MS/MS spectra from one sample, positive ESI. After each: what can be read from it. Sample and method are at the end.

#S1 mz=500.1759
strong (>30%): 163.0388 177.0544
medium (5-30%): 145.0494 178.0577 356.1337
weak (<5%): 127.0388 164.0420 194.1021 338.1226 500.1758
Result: Ion formula probably C22H30NO12+. (p = 0.89). Retention time: 52 s.
Peak formulas, by exact mass: 500.1758 C22H30NO12+ precursor; 356.1337 C16H22NO8+; 194.1021 C7H16NO5+; 177.0544 C10H9O3+; 163.0388 C9H7O3+; 145.0494 C6H9O4+

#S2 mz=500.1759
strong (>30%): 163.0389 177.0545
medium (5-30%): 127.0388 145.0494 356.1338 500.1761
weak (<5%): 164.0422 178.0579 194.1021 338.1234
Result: Ion formula probably C22H30NO12+. (p = 0.89). Retention time: 62 s.
Peak formulas, by exact mass: 500.1761 C22H30NO12+ precursor; 356.1338 C16H22NO8+; 194.1021 C7H16NO5+; 177.0545 C10H9O3+; 163.0389 C9H7O3+; 145.0494 C6H9O4+; 127.0388 C6H7O3+

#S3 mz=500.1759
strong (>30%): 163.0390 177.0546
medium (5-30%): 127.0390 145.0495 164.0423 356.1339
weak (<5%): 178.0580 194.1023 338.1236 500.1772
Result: Ion formula probably C22H30NO12+. (p = 0.89). Retention time: 67 s.
Peak formulas, by exact mass: 500.1772 C22H30NO12+ precursor; 356.1339 C16H22NO8+; 194.1023 C7H16NO5+; 177.0546 C10H9O3+; 163.0390 C9H7O3+; 145.0495 C6H9O4+; 127.0390 C6H7O3+

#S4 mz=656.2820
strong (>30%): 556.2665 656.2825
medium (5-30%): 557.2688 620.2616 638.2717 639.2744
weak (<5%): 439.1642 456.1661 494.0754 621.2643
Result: Level 4: C32H39F2N7O4S | [M+H]+. Retention time: 93 s.
Peak formulas, by exact mass: 656.2825 C32H40F2N7O4S+ precursor; 638.2717 C32H38F2N7O3S+; 620.2616 C32H36F2N7O2S+

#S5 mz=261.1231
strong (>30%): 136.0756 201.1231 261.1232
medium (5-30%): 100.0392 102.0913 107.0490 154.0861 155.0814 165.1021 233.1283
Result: cyclo(tyrosyl-prolyl), O=C1NC(Cc2ccc(O)cc2)C(=O)N2CCCC12 or a close isomer (C14H16N2O3, [M+H]+). (p = 0.95). Retention time: 93 s.
Peak formulas, by exact mass: 261.1232 C14H17N2O3+ precursor; 233.1283 C13H17N2O2+; 165.1021 C9H13N2O+; 155.0814 C7H11N2O2+; 154.0861 C8H12NO2+; 136.0756 C8H10NO+; 107.0490 C7H7O+; 102.0913 C5H12NO+; 100.0392 C4H6NO2+
Chance of each structure for C14H16N2O3 [M+H]+: cyclo(tyrosyl-prolyl), O=C1NC(Cc2ccc(O)cc2)C(=O)N2CCCC12: 0.49; something else: 0.51

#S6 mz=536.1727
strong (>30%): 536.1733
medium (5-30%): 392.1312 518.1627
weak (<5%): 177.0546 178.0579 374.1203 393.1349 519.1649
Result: Likely formula C23H31NO12 ([M+Na]+, ion C23H31NNaO12+). (p = 0.96). Retention time: 96 s.
Peak formulas, by exact mass: 536.1733 C23H31NNaO12+ precursor; 518.1627 C23H29NNaO11+; 392.1312 C17H23NNaO8+; 374.1203 C17H21NNaO7+
Chance of each structure for C23H31NO12 [M+Na]+: Methoxyhygromycin A, COC1C(O)C(O)C(NC(=O)C(C)=Cc2ccc(OC3OC(C(C)=O)C(O)C3O)c(O)c2)C(O)C1O: 0.43; CC(=O)C1OC(Oc2ccc(CC(C)C(=O)NC3C(O)C(O)C4OCOC4C3O)cc2O)C(O)C1O (in silico): 0.04; something else: 0.53

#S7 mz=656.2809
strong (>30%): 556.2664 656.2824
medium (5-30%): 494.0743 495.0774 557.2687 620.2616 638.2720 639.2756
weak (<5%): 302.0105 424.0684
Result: Best formula C32H39F2N7O4S as [M+H]+; not identified further. Retention time: 98 s.
Peak formulas, by exact mass: 656.2824 C32H40F2N7O4S+ precursor; 638.2720 C32H38F2N7O3S+; 620.2616 C32H36F2N7O2S+; 302.0105 C7H5FN7O4S+

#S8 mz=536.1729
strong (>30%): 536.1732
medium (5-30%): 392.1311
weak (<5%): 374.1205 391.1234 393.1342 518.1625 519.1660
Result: Likely formula C23H31NO12 ([M+Na]+, ion C23H31NNaO12+). Likely class: Organooxygen compounds. (p = 0.96). Retention time: 106 s.
Peak formulas, by exact mass: 536.1732 C23H31NNaO12+ precursor; 518.1625 C23H29NNaO11+; 392.1311 C17H23NNaO8+; 374.1205 C17H21NNaO7+
Chance of each structure for C23H31NO12 [M+Na]+: Methoxyhygromycin A, COC1C(O)C(O)C(NC(=O)C(C)=Cc2ccc(OC3OC(C(C)=O)C(O)C3O)c(O)c2)C(O)C1O: 0.43; CC(=O)C1OC(Oc2ccc(CC(C)C(=O)NC3C(O)C(O)C4OCOC4C3O)cc2O)C(O)C1O (in silico): 0.04; something else: 0.53

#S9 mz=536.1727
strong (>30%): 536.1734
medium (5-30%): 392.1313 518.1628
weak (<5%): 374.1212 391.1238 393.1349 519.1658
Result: Likely formula C23H31NO12 ([M+Na]+, ion C23H31NNaO12+). (p = 0.96). Retention time: 111 s.
Peak formulas, by exact mass: 536.1734 C23H31NNaO12+ precursor; 518.1628 C23H29NNaO11+; 392.1313 C17H23NNaO8+; 391.1238 C16H23O11+; 374.1212 C17H21NNaO7+
Chance of each structure for C23H31NO12 [M+Na]+: Methoxyhygromycin A, COC1C(O)C(O)C(NC(=O)C(C)=Cc2ccc(OC3OC(C(C)=O)C(O)C3O)c(O)c2)C(O)C1O: 0.43; CC(=O)C1OC(Oc2ccc(CC(C)C(=O)NC3C(O)C(O)C4OCOC4C3O)cc2O)C(O)C1O (in silico): 0.04; something else: 0.53

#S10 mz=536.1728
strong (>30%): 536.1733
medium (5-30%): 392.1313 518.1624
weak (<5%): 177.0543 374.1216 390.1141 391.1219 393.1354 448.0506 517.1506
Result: Likely formula C23H31NO12 ([M+Na]+, ion C23H31NNaO12+). (p = 0.94). Retention time: 117 s.
Peak formulas, by exact mass: 536.1733 C23H31NNaO12+ precursor; 518.1624 C23H29NNaO11+; 392.1313 C17H23NNaO8+; 391.1219 C14H24NaO11+; 374.1216 C17H21NNaO7+; 177.0543 C10H9O3+
Chance of each structure for C23H31NO12 [M+Na]+: Methoxyhygromycin A, COC1C(O)C(O)C(NC(=O)C(C)=Cc2ccc(OC3OC(C(C)=O)C(O)C3O)c(O)c2)C(O)C1O: 0.43; CC(=O)C1OC(Oc2ccc(CC(C)C(=O)NC3C(O)C(O)C4OCOC4C3O)cc2O)C(O)C1O (in silico): 0.04; something else: 0.53

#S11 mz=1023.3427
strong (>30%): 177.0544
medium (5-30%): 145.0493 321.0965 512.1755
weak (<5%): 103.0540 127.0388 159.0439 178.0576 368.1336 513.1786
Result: Ion formula C46H59N2O24+; adduct and structure open. (p = 0.90). Retention time: 119 s.
Peak formulas, by exact mass: 512.1755 C23H30NO12+; 321.0965 C16H17O7+; 177.0544 C10H9O3+; 145.0493 C6H9O4+
Chance of each structure for C23H29NO12 [2M+H]+: Hygromycin A, CC(=O)C1OC(Oc2ccc(C=C(C)C(=O)NC3C(O)C(O)C4OCOC4C3O)cc2O)C(O)C1O: 0.30; CC(=O)C1OC(Oc2cc(C=C(C)C(=O)NC3C(O)C(O)C4OCOC4C3O)ccc2O)C(O)C1O: 0.05; something else: 0.65

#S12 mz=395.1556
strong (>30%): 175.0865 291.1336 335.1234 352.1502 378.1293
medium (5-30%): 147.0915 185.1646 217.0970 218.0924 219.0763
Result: Ion formula C17H23N4O7+; adduct and structure open. (p = 0.93). Retention time: 136 s.
Peak formulas, by exact mass: 378.1293 C17H20N3O7+; 352.1502 C16H22N3O6+; 335.1234 C16H19N2O6+; 291.1336 C15H19N2O4+; 219.0763 C11H11N2O3+; 218.0924 C11H12N3O2+; 217.0970 C12H13N2O2+; 175.0865 C10H11N2O+; 147.0915 C9H11N2+

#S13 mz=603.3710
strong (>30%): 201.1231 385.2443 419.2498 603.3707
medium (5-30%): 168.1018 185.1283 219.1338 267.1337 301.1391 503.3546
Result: Likely formula C27H50N6O9 ([M+H]+, ion C27H51N6O9+). (p = 0.99). Retention time: 138 s.
Peak formulas, by exact mass: 603.3707 C27H51N6O9+ precursor; 503.3546 C23H47N6O6+; 419.2498 C18H35N4O7+; 385.2443 C18H33N4O5+; 301.1391 C13H21N2O6+; 267.1337 C13H19N2O4+; 219.1338 C9H19N2O4+; 201.1231 C9H17N2O3+; 185.1283 C9H17N2O2+; 168.1018 C9H14NO2+
Chance of each structure for C27H50N6O9 [M+H]+: NCCCCCNC(=O)CCC(=O)N(O)CCCCCNC(=O)CCC(=O)N(O)CCCCCNC(=O)CCC(=O)O (in silico): 0.12; something else: 0.88

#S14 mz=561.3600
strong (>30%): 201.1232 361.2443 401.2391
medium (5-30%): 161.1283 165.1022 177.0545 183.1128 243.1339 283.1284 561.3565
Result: deferoxamine, CC(=O)N(O)CCCCCNC(=O)CCC(=O)N(O)CCCCCNC(=O)CCC(=O)N(O)CCCCCN or a close isomer (C25H48N6O8, [M+H]+). Likely class: Fatty Acyls. (p = 0.95). Retention time: 141 s.
Peak formulas, by exact mass: 561.3565 C25H49N6O8+ precursor; 401.2391 C18H33N4O6+; 361.2443 C16H33N4O5+; 283.1284 C13H19N2O5+; 243.1339 C11H19N2O4+; 201.1232 C9H17N2O3+; 183.1128 C9H15N2O2+; 177.0545 C10H9O3+; 165.1022 C9H13N2O+; 161.1283 C7H17N2O2+
Chance of each structure for C25H48N6O8 [M+H]+: deferoxamine, CC(=O)N(O)CCCCCNC(=O)CCC(=O)N(O)CCCCCNC(=O)CCC(=O)N(O)CCCCCN: 0.36; something else: 0.64

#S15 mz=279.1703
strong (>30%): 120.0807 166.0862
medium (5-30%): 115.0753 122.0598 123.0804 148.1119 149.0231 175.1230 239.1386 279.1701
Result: Likely formula C15H22N2O3 ([M+H]+, ion C15H23N2O3+). (p = 0.93). Retention time: 142 s.
Peak formulas, by exact mass: 279.1701 C15H23N2O3+ precursor; 239.1386 C12H19N2O3+; 175.1230 C11H15N2+; 166.0862 C9H12NO2+; 149.0231 C8H5O3+; 148.1119 C10H14N+; 123.0804 C8H11O+; 122.0598 C7H8NO+; 120.0807 C8H10N+; 115.0753 C6H11O2+

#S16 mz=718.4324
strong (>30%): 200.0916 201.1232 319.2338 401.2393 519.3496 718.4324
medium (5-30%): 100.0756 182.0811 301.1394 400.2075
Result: Likely formula C32H59N7O11 ([M+H]+, ion C32H60N7O11+). (p = 0.94). Retention time: 152 s.
Peak formulas, by exact mass: 718.4324 C32H60N7O11+ precursor; 519.3496 C23H47N6O7+; 401.2393 C18H33N4O6+; 400.2075 C18H30N3O7+; 319.2338 C14H31N4O4+; 301.1394 C13H21N2O6+; 201.1232 C9H17N2O3+; 200.0916 C9H14NO4+; 182.0811 C9H12NO3+; 100.0756 C5H10NO+

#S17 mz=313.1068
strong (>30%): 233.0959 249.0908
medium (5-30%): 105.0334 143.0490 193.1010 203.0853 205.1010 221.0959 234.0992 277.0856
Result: Likely formula C18H16O5 ([M+H]+, ion C18H17O5+). (p = 0.99). Retention time: 157 s.
Peak formulas, by exact mass: 277.0856 C18H13O3+; 249.0908 C17H13O2+; 233.0959 C17H13O+; 221.0959 C16H13O+; 205.1010 C16H13+; 203.0853 C16H11+; 193.1010 C15H13+; 143.0490 C10H7O+; 105.0334 C7H5O+

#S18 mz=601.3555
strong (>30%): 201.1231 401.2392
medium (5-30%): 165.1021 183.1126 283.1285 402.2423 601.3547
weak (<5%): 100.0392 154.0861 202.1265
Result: [M+H]+ of deferrioxamine E (C27H48N6O9); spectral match. O=C1CCC(=O)N(O)CCCCCNC(=O)CCC(=O)N(O)CCCCCNC(=O)CCC(=O)N(O)CCCCCN1. Retention time: 159 s.
Peak formulas, by exact mass: 601.3547 C27H49N6O9+ precursor; 401.2392 C18H33N4O6+; 283.1285 C13H19N2O5+; 201.1231 C9H17N2O3+; 183.1126 C9H15N2O2+; 165.1021 C9H13N2O+; 154.0861 C8H12NO2+; 100.0392 C4H6NO2+

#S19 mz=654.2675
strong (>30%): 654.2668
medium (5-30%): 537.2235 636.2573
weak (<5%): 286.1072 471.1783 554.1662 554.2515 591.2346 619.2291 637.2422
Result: Best formula C31H36FN7O8 as [M+H]+; not identified further. Retention time: 164 s.
Peak formulas, by exact mass: 654.2668 C31H37FN7O8+ precursor; 637.2422 C31H34FN6O8+; 636.2573 C31H35FN7O7+; 619.2291 C31H32FN6O7+; 591.2346 C30H32FN6O6+; 554.1662 C26H25FN5O8+; 286.1072 C16H16NO4+

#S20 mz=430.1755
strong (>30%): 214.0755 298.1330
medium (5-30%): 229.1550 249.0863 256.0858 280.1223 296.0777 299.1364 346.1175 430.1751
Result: No confident match or formula. Retention time: 164 s.

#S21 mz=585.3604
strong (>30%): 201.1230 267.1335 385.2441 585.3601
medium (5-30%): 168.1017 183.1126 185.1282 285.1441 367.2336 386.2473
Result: [M+H]+ of dehydroxynocardamine (C27H48N6O8); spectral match. O=C1CCC(=O)NCCCCCN(O)C(=O)CCC(=O)NCCCCCN(O)C(=O)CCC(=O)NCCCCCN1. Retention time: 165 s.
Peak formulas, by exact mass: 585.3601 C27H49N6O8+ precursor; 385.2441 C18H33N4O5+; 367.2336 C18H31N4O4+; 285.1441 C13H21N2O5+; 267.1335 C13H19N2O4+; 201.1230 C9H17N2O3+; 185.1282 C9H17N2O2+; 183.1126 C9H15N2O2+; 168.1017 C9H14NO2+

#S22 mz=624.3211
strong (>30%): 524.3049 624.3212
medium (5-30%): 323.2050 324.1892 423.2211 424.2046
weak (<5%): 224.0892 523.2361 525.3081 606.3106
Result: Likely formula C27H47N5O10 ([M+Na]+, ion C27H47N5NaO10+). (p = 0.96). Retention time: 168 s.
Peak formulas, by exact mass: 624.3212 C27H47N5NaO10+ precursor; 606.3106 C27H45N5NaO9+; 524.3049 C23H43N5NaO7+; 523.2361 C22H36N4NaO9+; 324.1892 C14H27N3NaO4+; 323.2050 C14H28N4NaO3+; 224.0892 C9H15NNaO4+
Chance of each structure for C27H47N5O10 [M+Na]+: O=C1CCC(=O)N(O)CCCCCNC(=O)CCC(=O)N(O)CCCCCOC(=O)CCC(=O)N(O)CCCCCN1: 0.46; something else: 0.54

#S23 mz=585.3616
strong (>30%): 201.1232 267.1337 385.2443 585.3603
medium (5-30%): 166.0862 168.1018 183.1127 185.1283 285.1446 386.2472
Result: Level 2: dehydroxynocardamine | C27H48N6O8 | [M+H]+ | O=C1CCC(=O)NCCCCCN(O)C(=O)CCC(=O)NCCCCCN(O)C(=O)CCC(=O)NCCCCCN1. Retention time: 171 s.
Peak formulas, by exact mass: 585.3603 C27H49N6O8+ precursor; 385.2443 C18H33N4O5+; 285.1446 C13H21N2O5+; 267.1337 C13H19N2O4+; 201.1232 C9H17N2O3+; 185.1283 C9H17N2O2+; 183.1127 C9H15N2O2+; 168.1018 C9H14NO2+; 166.0862 C9H12NO2+

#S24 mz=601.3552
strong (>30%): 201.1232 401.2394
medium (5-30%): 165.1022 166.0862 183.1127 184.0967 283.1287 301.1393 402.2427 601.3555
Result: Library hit: deferrioxamine E; C27H48N6O9; [M+H]+; O=C1CCC(=O)N(O)CCCCCNC(=O)CCC(=O)N(O)CCCCCNC(=O)CCC(=O)N(O)CCCCCN1. Retention time: 173 s.
Peak formulas, by exact mass: 601.3555 C27H49N6O9+ precursor; 401.2394 C18H33N4O6+; 301.1393 C13H21N2O6+; 283.1287 C13H19N2O5+; 201.1232 C9H17N2O3+; 184.0967 C9H14NO3+; 183.1127 C9H15N2O2+; 166.0862 C9H12NO2+; 165.1022 C9H13N2O+

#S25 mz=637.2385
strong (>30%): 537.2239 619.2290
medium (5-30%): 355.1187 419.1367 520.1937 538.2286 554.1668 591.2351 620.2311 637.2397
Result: Level 4: C30H36F3N4O6P | [M+H]+. Retention time: 175 s.
Peak formulas, by exact mass: 637.2397 C30H37F3N4O6P+ precursor; 619.2290 C30H35F3N4O5P+; 591.2351 C29H35F3N4O4P+; 554.1668 C25H28F3N3O6P+

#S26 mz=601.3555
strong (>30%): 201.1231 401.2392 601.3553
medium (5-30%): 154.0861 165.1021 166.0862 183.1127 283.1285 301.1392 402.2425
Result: [M+H]+ of deferrioxamine E (C27H48N6O9); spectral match. C1CCCCNC(=O)CCC(=O)N(O)CCCCCNC(=O)CCC(=O)N(O)CCCCCNC(=O)CCC(=O)N1O. Retention time: 182 s.
Peak formulas, by exact mass: 601.3553 C27H49N6O9+ precursor; 401.2392 C18H33N4O6+; 301.1392 C13H21N2O6+; 283.1285 C13H19N2O5+; 201.1231 C9H17N2O3+; 183.1127 C9H15N2O2+; 166.0862 C9H12NO2+; 165.1021 C9H13N2O+; 154.0861 C8H12NO2+

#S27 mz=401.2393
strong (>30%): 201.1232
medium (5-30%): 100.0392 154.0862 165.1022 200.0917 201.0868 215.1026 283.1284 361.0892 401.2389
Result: Ion formula C18H33N4O6+; adduct and structure open. Likely class: Macrolactams. (p = 1.00). Retention time: 184 s.
Peak formulas, by exact mass: 401.2389 C18H33N4O6+ precursor; 283.1284 C13H19N2O5+; 215.1026 C9H15N2O4+; 201.1232 C9H17N2O3+; 201.0868 C8H13N2O4+; 200.0917 C9H14NO4+; 165.1022 C9H13N2O+; 154.0862 C8H12NO2+; 100.0392 C4H6NO2+

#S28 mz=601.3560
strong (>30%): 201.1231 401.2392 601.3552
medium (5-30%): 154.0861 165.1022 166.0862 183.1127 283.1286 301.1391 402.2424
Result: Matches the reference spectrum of deferrioxamine E. Formula C27H48N6O9, ion [M+H]+, structure O=C1CCC(=O)N(O)CCCCCNC(=O)CCC(=O)N(O)CCCCCNC(=O)CCC(=O)N(O)CCCCCN1. Retention time: 187 s.
Peak formulas, by exact mass: 601.3552 C27H49N6O9+ precursor; 401.2392 C18H33N4O6+; 301.1391 C13H21N2O6+; 283.1286 C13H19N2O5+; 201.1231 C9H17N2O3+; 183.1127 C9H15N2O2+; 166.0862 C9H12NO2+; 165.1022 C9H13N2O+; 154.0861 C8H12NO2+

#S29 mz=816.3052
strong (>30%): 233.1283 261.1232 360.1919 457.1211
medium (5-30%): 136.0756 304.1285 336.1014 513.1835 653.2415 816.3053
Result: No confident match or formula. Retention time: 188 s.

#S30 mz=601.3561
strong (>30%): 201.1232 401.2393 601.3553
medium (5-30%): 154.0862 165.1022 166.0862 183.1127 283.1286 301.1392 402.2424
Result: Neutral formula C27H48N6O9 ([M+H]+); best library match deferrioxamine E, SMILES O=C1CCC(=O)N(O)CCCCCNC(=O)CCC(=O)N(O)CCCCCNC(=O)CCC(=O)N(O)CCCCCN1. Retention time: 193 s.
Peak formulas, by exact mass: 601.3553 C27H49N6O9+ precursor; 401.2393 C18H33N4O6+; 301.1392 C13H21N2O6+; 283.1286 C13H19N2O5+; 201.1232 C9H17N2O3+; 183.1127 C9H15N2O2+; 166.0862 C9H12NO2+; 165.1022 C9H13N2O+; 154.0862 C8H12NO2+

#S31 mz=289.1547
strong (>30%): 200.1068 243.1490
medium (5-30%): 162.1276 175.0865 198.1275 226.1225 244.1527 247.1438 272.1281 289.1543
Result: Likely formula C16H20N2O3 ([M+H]+, ion C16H21N2O3+). (p = 0.97). Retention time: 197 s.
Peak formulas, by exact mass: 289.1543 C16H21N2O3+ precursor; 272.1281 C16H18NO3+; 247.1438 C14H19N2O2+; 243.1490 C15H19N2O+; 226.1225 C15H16NO+; 200.1068 C13H14NO+; 198.1275 C14H16N+; 175.0865 C10H11N2O+; 162.1276 C11H16N+
Chance of each structure for C16H20N2O3 [M+H]+: CC(C)=CCc1cc(O)c2c(CC(N)C(=O)O)c[nH]c2c1: 0.06; C=CC(C)(C)C1(CC(N)C(=O)O)C(=O)Nc2ccccc21 (in silico): 0.05; something else: 0.89

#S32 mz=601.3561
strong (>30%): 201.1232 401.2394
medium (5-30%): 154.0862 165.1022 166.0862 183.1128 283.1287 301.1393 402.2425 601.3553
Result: [M+H]+ of deferrioxamine E (C27H48N6O9); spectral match. O=C1CCC(=O)N(O)CCCCCNC(=O)CCC(=O)N(O)CCCCCNC(=O)CCC(=O)N(O)CCCCCN1. Retention time: 198 s.
Peak formulas, by exact mass: 601.3553 C27H49N6O9+ precursor; 401.2394 C18H33N4O6+; 301.1393 C13H21N2O6+; 283.1287 C13H19N2O5+; 201.1232 C9H17N2O3+; 183.1128 C9H15N2O2+; 166.0862 C9H12NO2+; 165.1022 C9H13N2O+; 154.0862 C8H12NO2+

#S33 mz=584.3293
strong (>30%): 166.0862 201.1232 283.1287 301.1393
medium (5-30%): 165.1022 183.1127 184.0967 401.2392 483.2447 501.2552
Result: Ion formula C27H46N5O9+; adduct and structure open. (p = 0.97). Retention time: 199 s.
Peak formulas, by exact mass: 501.2552 C22H37N4O9+; 483.2447 C22H35N4O8+; 401.2392 C18H33N4O6+; 301.1393 C13H21N2O6+; 283.1287 C13H19N2O5+; 201.1232 C9H17N2O3+; 184.0967 C9H14NO3+; 183.1127 C9H15N2O2+; 166.0862 C9H12NO2+; 165.1022 C9H13N2O+

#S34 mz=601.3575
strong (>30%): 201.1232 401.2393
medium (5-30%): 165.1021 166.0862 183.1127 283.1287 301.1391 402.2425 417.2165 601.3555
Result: deferrioxamine E, C27H48N6O9, [M+H]+, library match (level 2). SMILES O=C1CCC(=O)N(O)CCCCCNC(=O)CCC(=O)N(O)CCCCCNC(=O)CCC(=O)N(O)CCCCCN1. Retention time: 203 s.
Peak formulas, by exact mass: 601.3555 C27H49N6O9+ precursor; 401.2393 C18H33N4O6+; 301.1391 C13H21N2O6+; 283.1287 C13H19N2O5+; 201.1232 C9H17N2O3+; 183.1127 C9H15N2O2+; 166.0862 C9H12NO2+; 165.1021 C9H13N2O+

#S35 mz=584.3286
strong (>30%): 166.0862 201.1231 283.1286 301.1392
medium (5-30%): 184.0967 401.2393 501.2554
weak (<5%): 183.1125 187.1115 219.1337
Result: Ion formula C27H46N5O9+; adduct and structure open. (p = 0.97). Retention time: 209 s.
Peak formulas, by exact mass: 501.2554 C22H37N4O9+; 401.2393 C18H33N4O6+; 301.1392 C13H21N2O6+; 283.1286 C13H19N2O5+; 219.1337 C9H19N2O4+; 201.1231 C9H17N2O3+; 187.1115 C13H15O+; 184.0967 C9H14NO3+; 183.1125 C9H15N2O2+; 166.0862 C9H12NO2+

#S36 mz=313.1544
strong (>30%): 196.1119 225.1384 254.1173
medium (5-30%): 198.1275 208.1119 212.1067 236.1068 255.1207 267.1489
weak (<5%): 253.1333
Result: Likely formula C18H20N2O3 ([M+H]+, ion C18H21N2O3+). (p = 0.98). Retention time: 212 s.
Peak formulas, by exact mass: 267.1489 C17H19N2O+; 254.1173 C16H16NO2+; 253.1333 C16H17N2O+; 236.1068 C16H14NO+; 225.1384 C15H17N2+; 212.1067 C14H14NO+; 208.1119 C15H14N+; 198.1275 C14H16N+; 196.1119 C14H14N+
Chance of each structure for C18H20N2O3 [M+H]+: C=C(C)C=Cc1cccc2c(CC(NC(C)=O)C(=O)O)c[nH]c12 (in silico): 0.16; something else: 0.84

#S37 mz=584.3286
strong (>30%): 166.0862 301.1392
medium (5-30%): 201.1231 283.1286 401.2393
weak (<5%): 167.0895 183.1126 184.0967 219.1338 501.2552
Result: Ion formula C27H46N5O9+; adduct and structure open. (p = 0.97). Retention time: 215 s.
Peak formulas, by exact mass: 401.2393 C18H33N4O6+; 301.1392 C13H21N2O6+; 283.1286 C13H19N2O5+; 201.1231 C9H17N2O3+; 166.0862 C9H12NO2+

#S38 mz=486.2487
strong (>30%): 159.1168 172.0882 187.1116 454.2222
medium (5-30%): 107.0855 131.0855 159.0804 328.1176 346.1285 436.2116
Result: Likely formula C27H35NO7 ([M+H]+, ion C27H36NO7+). (p = 0.95). Retention time: 228 s.
Peak formulas, by exact mass: 454.2222 C26H32NO6+; 436.2116 C26H30NO5+; 346.1285 C18H20NO6+; 328.1176 C18H18NO5+; 187.1116 C13H15O+; 172.0882 C12H12O+•; 159.1168 C12H15+; 159.0804 C11H11O+; 131.0855 C10H11+; 107.0855 C8H11+

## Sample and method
Organism or sample type: Streptomyces sp.
Acquired on: Q Exactive
Material: culture extract
Time: 14 days
Method: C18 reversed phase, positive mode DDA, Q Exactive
Medium: ISP-2 agar
Extract: methanol
Data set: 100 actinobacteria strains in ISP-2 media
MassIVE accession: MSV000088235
